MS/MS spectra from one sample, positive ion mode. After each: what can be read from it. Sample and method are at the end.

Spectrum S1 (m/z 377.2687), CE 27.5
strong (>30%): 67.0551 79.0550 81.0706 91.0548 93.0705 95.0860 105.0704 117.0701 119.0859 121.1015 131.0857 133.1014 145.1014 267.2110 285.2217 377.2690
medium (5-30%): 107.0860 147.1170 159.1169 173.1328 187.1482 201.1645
Assigned ions: 285.2217 C20H29O+, 91.0548 C7H7+, 81.0706 C6H9+. The ion is C23H37O4+.

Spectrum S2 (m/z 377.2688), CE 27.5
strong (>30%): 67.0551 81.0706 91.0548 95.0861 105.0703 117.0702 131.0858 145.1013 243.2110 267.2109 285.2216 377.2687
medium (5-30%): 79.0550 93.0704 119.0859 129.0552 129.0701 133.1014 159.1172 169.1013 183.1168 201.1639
Assigned ions: 285.2216 C20H29O+, 131.0858 C10H11+, 91.0548 C7H7+. The ion is C23H37O4+.

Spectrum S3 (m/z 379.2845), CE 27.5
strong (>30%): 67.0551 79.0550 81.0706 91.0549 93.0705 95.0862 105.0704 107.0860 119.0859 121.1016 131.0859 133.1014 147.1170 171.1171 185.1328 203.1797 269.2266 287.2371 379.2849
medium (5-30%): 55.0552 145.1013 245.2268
Main product ions: 287.2371 C20H31O+, 93.0705 C7H9+. The ion is C23H39O4+.

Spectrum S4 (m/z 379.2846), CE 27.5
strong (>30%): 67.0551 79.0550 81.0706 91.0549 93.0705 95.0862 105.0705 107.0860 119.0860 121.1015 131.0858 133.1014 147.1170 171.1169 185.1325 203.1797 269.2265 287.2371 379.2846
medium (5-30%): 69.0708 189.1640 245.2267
Fragment formulas: 287.2371 C20H31O+, 93.0705 C7H9+, 91.0549 C7H7+, 67.0551 C5H7+. The ion is C23H39O4+. Likely class: Glycerolipids.

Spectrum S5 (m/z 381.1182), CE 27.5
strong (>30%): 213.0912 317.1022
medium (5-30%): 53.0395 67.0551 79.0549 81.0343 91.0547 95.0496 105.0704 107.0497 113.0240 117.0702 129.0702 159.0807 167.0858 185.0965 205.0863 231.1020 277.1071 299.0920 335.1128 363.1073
Assigned ions: 317.1022 C17H17O6+, 213.0912 C14H13O2+, 79.0549 C6H7+. The ion is C18H21O9+.

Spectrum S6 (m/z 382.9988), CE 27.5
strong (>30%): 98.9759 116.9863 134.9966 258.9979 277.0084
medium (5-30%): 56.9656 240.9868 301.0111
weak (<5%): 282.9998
No annotation.

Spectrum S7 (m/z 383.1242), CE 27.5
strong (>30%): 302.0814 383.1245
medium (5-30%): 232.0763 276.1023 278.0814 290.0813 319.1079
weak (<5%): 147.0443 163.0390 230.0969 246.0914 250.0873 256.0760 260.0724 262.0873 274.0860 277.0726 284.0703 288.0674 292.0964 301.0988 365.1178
Fragments: 319.1079 C19H15N2O3+, 302.0814 C19H12NO3+, 278.0814 C17H12NO3+. Likely formula C20H18N2O6 ([M+H]+, ion C20H19N2O6+).

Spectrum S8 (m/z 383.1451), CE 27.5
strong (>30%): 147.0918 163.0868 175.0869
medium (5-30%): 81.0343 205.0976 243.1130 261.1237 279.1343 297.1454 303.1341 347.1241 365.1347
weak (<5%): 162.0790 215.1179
Fragments: 365.1347 C17H21N2O7+, 175.0869 C10H11N2O+, 163.0868 C9H11N2O+, 147.0918 C9H11N2+. Likely formula C17H22N2O8 ([M+H]+, ion C17H23N2O8+).

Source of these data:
Source given for the study: Nephrolepis auriculata
MS platform: Q Exactive
Data set: Reference metabolome of Nephrolepis auriculata, several tissues, redundant spectra removed
